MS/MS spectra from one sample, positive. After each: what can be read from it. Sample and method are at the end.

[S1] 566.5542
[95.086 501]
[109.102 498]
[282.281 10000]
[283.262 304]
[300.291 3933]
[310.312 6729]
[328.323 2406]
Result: Likely formula C36H71NO3 ([M+H]+, ion C36H72NO3+). Confidence 0.99. tR 23.7 min.
Chance of each structure for C36H71NO3 [M+H]+: N-hexadecanoyl-N-(2-hydroxyethyl)octadecanamide, CCCCCCCCCCCCCCCCCC(=O)N(CCO)C(=O)CCCCCCCCCCCCCCC 6%; CCCCCCCCCCCCCCCCCC(=O)NCCOC(=O)CCCCCCCCCCCCCCC (in silico) 3%; CCCCCCCCCCCCCCCCCC(=O)OCCNC(=O)CCCCCCCCCCCCCCC (in silico) 3%; something else 88%
Peak assignments: 95.086: C7H11+; 109.102: C8H13+; 282.281: C18H36NO+; 300.291: C18H38NO2+; 310.312: C20H40NO+; 328.323: C20H42NO2+

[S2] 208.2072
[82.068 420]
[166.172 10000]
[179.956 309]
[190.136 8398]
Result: Ion formula C14H26N+; adduct and structure open. Confidence 0.98. tR 32.2 min.

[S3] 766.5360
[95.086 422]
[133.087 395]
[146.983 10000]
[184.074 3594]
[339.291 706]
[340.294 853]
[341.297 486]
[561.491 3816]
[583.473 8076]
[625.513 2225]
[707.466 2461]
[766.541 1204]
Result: Ion formula C41H78NNaO8P+; adduct and structure open. Confidence 0.99. tR 18.2 min.
Peak assignments: 95.086: C7H11+; 146.983: C2H5NaO4P+; 339.291: C21H39O3+; 707.466: C38H69NaO8P+ (C3H9N lost); 766.541: precursor

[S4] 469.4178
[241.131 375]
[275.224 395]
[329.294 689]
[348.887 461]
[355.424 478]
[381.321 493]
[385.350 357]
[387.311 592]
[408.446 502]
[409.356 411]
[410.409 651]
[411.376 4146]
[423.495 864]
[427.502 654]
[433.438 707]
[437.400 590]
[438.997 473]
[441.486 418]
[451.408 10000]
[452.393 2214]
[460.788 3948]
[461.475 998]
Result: Ion formula C31H53N2O+; adduct and structure open. Confidence 0.97. tR 9.5 min.
Chance of each structure for C31H52N2O [M+H]+: CC(C)CCCC(C)CCCC(C)CCCC(C)(O)C#CCN1CCCCC1c1cccnc1 14%; something else 86%
Peak assignments: 411.376: C28H47N2+ (C3H6O lost); 451.408: C31H51N2+ (H2O lost)

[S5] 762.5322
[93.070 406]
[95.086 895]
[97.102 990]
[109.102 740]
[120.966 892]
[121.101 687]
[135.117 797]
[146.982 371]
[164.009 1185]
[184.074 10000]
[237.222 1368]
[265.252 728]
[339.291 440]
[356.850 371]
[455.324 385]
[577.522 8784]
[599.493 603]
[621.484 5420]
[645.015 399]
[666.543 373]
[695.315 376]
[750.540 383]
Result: Likely formula C40H76NO10P ([M+H]+, ion C40H77NO10P+). Likely class: Glycerophospholipids. Confidence 0.95. tR 17.5 min.
Peak assignments: 93.070: C7H9+; 95.086: C7H11+; 97.102: C7H13+; 109.102: C8H13+; 121.101: C9H13+; 135.117: C10H15+; 184.074: C5H15NO4P+; 237.222: C16H29O+; 339.291: C21H39O3+; 577.522: C37H69O4+ (C3H8NO6P lost); 599.493: C35H67O7+ (C5H10NO3P lost)

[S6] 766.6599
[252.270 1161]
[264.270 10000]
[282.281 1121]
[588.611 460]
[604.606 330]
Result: Ion formula C46H88NO7+; adduct and structure open. Confidence 1.00. tR 23.7 min.
Peak assignments: 252.270: C17H34N+; 264.270: C18H34N+; 282.281: C18H36NO+; 588.611: C40H78NO+ (C6H10O6 lost)

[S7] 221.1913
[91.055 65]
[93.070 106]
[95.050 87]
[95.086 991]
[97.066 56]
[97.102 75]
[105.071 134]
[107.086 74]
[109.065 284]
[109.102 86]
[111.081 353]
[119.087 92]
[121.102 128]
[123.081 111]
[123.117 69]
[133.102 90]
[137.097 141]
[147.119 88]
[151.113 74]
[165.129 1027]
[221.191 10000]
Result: Likely formula C15H24O ([M+H]+, ion C15H25O+). Confidence 0.98. tR 8.1 min.
Peak assignments: 91.055: C7H7+ (C8H18O lost); 93.070: C7H9+ (C8H16O lost); 95.050: C6H7O+ (C9H18 lost); 95.086: C7H11+ (C8H14O lost); 97.066: C6H9O+ (C9H16 lost); 97.102: C7H13+ (C8H12O lost); 105.071: C8H9+ (C7H16O lost); 107.086: C8H11+ (C7H14O lost); 109.065: C7H9O+ (C8H16 lost); 109.102: C8H13+ (C7H12O lost); 111.081: C7H11O+ (C8H14 lost); 119.087: C9H11+ (C6H14O lost); 121.102: C9H13+ (C6H12O lost); 123.081: C8H11O+ (C7H14 lost); 123.117: C9H15+ (C6H10O lost); 133.102: C10H13+ (C5H12O lost); 137.097: C9H13O+ (C6H12 lost); 147.119: C11H15+ (C4H10O lost); 151.113: C10H15O+ (C5H10 lost); 165.129: C11H17O+ (C4H8 lost); 221.191: precursor

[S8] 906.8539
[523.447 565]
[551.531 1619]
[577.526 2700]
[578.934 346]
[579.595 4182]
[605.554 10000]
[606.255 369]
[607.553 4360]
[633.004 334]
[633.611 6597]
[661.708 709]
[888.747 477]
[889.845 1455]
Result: Ion formula C57H112NO6+; adduct and structure open. Likely class: Glycerolipids. Confidence 1.00. tR 29.1 min.
Peak assignments: 605.554: C39H73O4+

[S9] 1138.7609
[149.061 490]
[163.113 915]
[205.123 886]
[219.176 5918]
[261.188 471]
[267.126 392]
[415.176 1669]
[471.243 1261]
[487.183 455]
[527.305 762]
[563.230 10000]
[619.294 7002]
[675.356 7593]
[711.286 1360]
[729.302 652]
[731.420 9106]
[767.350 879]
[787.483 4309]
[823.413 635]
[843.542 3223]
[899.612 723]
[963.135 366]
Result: Not annotated. tR 16.0 min.

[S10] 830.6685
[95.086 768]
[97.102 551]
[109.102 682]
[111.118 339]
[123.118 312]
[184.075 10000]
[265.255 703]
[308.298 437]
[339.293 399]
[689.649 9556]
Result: Ion formula C47H93NO8P+; adduct and structure open. Likely class: Glycerophospholipids. Confidence 0.97. tR 25.4 min.
Peak assignments: 95.086: C7H11+; 97.102: C7H13+; 109.102: C8H13+; 184.075: C5H15NO4P+; 265.255: C18H33O+; 689.649: C45H85O4+ (C2H8NO4P lost)

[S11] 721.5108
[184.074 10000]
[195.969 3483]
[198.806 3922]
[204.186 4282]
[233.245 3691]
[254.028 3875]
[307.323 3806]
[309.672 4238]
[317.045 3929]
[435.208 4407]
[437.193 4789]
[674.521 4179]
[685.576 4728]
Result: No annotation. tR 30.8 min.

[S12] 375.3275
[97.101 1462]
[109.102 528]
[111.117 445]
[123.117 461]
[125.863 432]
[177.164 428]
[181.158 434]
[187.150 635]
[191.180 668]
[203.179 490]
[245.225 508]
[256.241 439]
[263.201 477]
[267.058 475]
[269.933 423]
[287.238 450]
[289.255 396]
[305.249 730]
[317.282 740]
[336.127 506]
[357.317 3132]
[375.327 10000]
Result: Ion formula C25H43O2+; adduct and structure open. Confidence 0.96. tR 11.6 min.
Peak assignments: 97.101: C7H13+; 109.102: C8H13+; 111.117: C8H15+; 123.117: C9H15+; 177.164: C13H21+ (C12H22O2 lost); 187.150: C14H19+ (C11H24O2 lost); 191.180: C14H23+ (C11H20O2 lost); 263.201: C17H27O2+ (C8H16 lost); 287.238: C20H31O+ (C5H12O lost); 289.255: C20H33O+ (C5H10O lost); 305.249: C20H33O2+ (C5H10 lost); 357.317: C25H41O+ (H2O lost); 375.327: precursor

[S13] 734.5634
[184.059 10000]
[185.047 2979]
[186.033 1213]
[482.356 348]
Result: Unassigned. tR 18.9 min.

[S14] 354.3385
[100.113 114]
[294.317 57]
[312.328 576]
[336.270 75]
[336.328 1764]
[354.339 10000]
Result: Likely formula C22H43NO2 ([M+H]+, ion C22H44NO2+). Confidence 0.72. tR 10.3 min.
Peak assignments: 100.113: C6H14N+; 312.328: C20H42NO+ (C2H2O lost); 336.328: C22H42NO+ (H2O lost); 354.339: precursor

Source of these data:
Organism or sample type: Homo sapiens
Mass spectrometer: LTQ Orbitrap Velos
Sample: treatment: viral protein NSP9 plasmid; material: cells; time: 48 h; strain: HEK293T
Study: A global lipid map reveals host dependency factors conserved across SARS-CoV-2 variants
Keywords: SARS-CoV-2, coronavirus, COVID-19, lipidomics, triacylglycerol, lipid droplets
